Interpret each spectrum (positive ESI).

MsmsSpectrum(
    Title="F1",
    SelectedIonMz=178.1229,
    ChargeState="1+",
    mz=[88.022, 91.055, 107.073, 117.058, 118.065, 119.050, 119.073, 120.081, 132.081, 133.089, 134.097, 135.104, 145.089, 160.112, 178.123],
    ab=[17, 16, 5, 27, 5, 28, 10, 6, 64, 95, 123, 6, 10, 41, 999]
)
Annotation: The ion is C11H16NO+. (p = 1.00). Elutes at 5.7 min.
Ranked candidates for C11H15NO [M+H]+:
- 23% 4-(3-methylphenyl)morpholine, Cc1cccc(N2CCOCC2)c1
- 77% something else
Peak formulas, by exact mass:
- 178.123 = precursor
- 160.112 = C11H14N+ loss of H2O
- 134.097 = C9H12N+ loss of C2H4O
- 132.081 = C9H10N+ loss of C2H6O
- 120.081 = C8H10N+ loss of C3H6O
- 119.050 = C8H7O+ loss of C3H9N
- 118.065 = C8H8N+ loss of C3H8O
- 117.058 = C8H7N+•
- 91.055 = C7H7+ loss of C4H9NO

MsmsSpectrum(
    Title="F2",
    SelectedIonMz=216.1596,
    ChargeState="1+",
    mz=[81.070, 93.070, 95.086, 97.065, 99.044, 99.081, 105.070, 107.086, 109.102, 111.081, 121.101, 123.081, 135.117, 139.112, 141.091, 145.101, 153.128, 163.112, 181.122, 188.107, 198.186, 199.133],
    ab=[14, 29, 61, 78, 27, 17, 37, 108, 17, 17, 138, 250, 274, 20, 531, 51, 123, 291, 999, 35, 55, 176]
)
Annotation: C11H22NO3+; most likely C11H18O3 as [M+NH4]+. No structure assigned. (p = 0.94). Elutes at 5.7 min.
Ranked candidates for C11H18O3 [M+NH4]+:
- 30% 5-(6-oxoheptyl)oxolan-2-one, CC(=O)CCCCCC1CCC(=O)O1
- 12% undecane-2,5,10-trione, CC(=O)CCCCC(=O)CCC(C)=O
- 4% CC(=O)CCCCC1OC(=O)CC1C (in silico)
- 54% something else
Peak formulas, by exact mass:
- 199.133 = C11H19O3+ loss of NH3
- 181.122 = C11H17O2+ loss of H2O + NH3
- 163.112 = C11H15O+ loss of 2 H2O + NH3
- 153.128 = C10H17O+ loss of CH5NO2
- 145.101 = C11H13+ loss of H9NO3
- 141.091 = C8H13O2+ loss of C3H9NO
- 135.117 = C10H15+ loss of CH7NO3
- 123.081 = C8H11O+ loss of C3H11NO2
- 121.101 = C9H13+ loss of C2H9NO3
- 107.086 = C8H11+
- 97.065 = C6H9O+
- 95.086 = C7H11+

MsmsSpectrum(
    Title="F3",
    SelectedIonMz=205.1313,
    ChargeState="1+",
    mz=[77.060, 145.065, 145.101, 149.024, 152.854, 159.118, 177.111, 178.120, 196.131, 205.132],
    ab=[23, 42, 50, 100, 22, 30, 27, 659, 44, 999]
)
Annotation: C10H18N2NaO+; most likely C10H18N2O as [M+Na]+. No structure assigned. This ion alone may not settle the call. (p = 0.93). Elutes at 5.8 min.
Peak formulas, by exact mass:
- 205.132 = precursor
- 178.120 = C9H17NNaO+ loss of HCN

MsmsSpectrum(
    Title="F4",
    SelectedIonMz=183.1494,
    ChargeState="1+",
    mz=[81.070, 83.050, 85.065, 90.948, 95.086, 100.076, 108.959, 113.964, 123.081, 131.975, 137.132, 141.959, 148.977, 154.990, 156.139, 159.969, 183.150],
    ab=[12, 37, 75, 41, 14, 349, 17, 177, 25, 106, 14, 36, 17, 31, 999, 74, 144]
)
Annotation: C10H19N2O+; most likely C10H18N2O as [M+H]+. No structure assigned. (p = 0.94). Elutes at 5.8 min.
Peak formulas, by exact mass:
- 183.150 = precursor
- 156.139 = C9H18NO+ loss of HCN
- 100.076 = C5H10NO+ loss of C5H9N
- 85.065 = C5H9O+ loss of C5H10N2

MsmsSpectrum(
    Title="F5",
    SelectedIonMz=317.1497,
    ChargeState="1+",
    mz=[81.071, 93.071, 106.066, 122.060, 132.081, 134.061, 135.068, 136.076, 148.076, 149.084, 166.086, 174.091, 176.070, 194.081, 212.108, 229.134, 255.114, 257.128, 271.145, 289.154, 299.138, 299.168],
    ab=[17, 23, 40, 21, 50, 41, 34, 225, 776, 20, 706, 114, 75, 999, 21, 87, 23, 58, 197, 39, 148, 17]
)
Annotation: C17H21N2O4+; most likely C17H20N2O4 as [M+H]+. No structure assigned. (p = 0.85). Elutes at 5.9 min.
Ranked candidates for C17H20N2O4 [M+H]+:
- 13% Cc1c(C=O)[nH]c(Cc2[nH]c(C=O)c(C)c2CCC(=O)O)c1C (in silico)
- 3% Cc1c(C=O)[nH]c(Cc2[nH]c(C=O)c(CCC(=O)O)c2C)c1C (in silico)
- 84% something else
Peak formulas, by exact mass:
- 271.145 = C16H19N2O2+ loss of CH2O2
- 257.128 = C15H17N2O2+ loss of C2H4O2
- 229.134 = C14H17N2O+ loss of C3H4O3
- 194.081 = C10H12NO3+
- 176.070 = C10H10NO2+
- 174.091 = C11H12NO+
- 166.086 = C9H12NO2+
- 148.076 = C9H10NO+
- 136.076 = C8H10NO+
- 134.061 = C8H8NO+
- 132.081 = C9H10N+
- 106.066 = C7H8N+

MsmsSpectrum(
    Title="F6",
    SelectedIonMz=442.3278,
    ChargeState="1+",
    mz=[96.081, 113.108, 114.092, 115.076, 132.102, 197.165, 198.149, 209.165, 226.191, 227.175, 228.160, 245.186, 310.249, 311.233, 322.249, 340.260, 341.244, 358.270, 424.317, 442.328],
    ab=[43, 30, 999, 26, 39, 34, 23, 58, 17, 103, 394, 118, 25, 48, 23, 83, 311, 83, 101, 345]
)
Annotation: Tentative composition C23H44N3O5+. (p = 0.84). Elutes at 5.9 min.
Peak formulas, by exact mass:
- 442.328 = precursor
- 424.317 = C23H42N3O4+ loss of H2O
- 358.270 = C18H36N3O4+ loss of C5H8O
- 341.244 = C18H33N2O4+
- 340.260 = C18H34N3O3+
- 311.233 = C17H31N2O3+
- 245.186 = C12H25N2O3+
- 228.160 = C12H22NO3+
- 227.175 = C12H23N2O2+
- 209.165 = C12H21N2O+
- 114.092 = C6H12NO+
- 96.081 = C6H10N+

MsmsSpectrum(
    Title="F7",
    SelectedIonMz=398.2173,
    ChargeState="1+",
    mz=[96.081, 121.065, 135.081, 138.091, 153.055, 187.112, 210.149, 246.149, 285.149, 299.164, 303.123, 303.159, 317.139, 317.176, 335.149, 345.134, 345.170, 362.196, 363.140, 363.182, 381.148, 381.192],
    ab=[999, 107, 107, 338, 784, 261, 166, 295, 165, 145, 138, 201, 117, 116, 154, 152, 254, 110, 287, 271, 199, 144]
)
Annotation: The ion is C20H32NO7+. (p = 0.97). Elutes at 5.9 min.
Peak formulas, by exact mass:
- 381.192 = C20H29O7+ loss of NH3
- 363.182 = C20H27O6+ loss of H2O + NH3
- 345.170 = C20H25O5+ loss of 2 H2O + NH3
- 335.149 = C18H23O6+ loss of C2H9NO
- 317.176 = C19H25O4+ loss of CH7NO3
- 317.139 = C18H21O5+ loss of C2H11NO2
- 303.159 = C18H23O4+ loss of C2H9NO3
- 303.123 = C17H19O5+ loss of C3H13NO2
- 299.164 = C19H23O3+ loss of CH9NO4
- 285.149 = C18H21O3+
- 246.149 = C15H20NO2+
- 210.149 = C12H20NO2+
- 187.112 = C13H15O+
- 153.055 = C8H9O3+
- 135.081 = C9H11O+
- 121.065 = C8H9O+

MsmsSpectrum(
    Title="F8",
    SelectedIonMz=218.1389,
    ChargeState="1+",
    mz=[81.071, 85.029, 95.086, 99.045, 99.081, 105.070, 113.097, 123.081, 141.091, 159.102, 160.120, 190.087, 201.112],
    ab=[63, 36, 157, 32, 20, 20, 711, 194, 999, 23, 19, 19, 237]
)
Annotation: The ion is C10H20NO4+. (p = 1.00). Elutes at 6.0 min.
Peak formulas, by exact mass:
- 201.112 = C10H17O4+ loss of NH3
- 141.091 = C8H13O2+ loss of C2H7NO2
- 123.081 = C8H11O+ loss of C2H9NO3
- 113.097 = C7H13O+
- 95.086 = C7H11+
- 81.071 = C6H9+

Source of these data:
Source given for the study: environmental samples
Instrument: Q Exactive
Study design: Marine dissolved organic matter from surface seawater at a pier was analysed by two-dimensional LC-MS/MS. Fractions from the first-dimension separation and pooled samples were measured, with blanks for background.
Preparation in this study: Solid-phase extraction (PPL) of seawater DOM; 2D-LC with first-dimension fractionation, then reversed-phase LC-MS/MS on Q Exactive, acidic and basic conditions.
Sample: setting: surface seawater, pier; method: acidic mobile phase; material: seawater dissolved organic matter
Data set: 2D-DOM I
MassIVE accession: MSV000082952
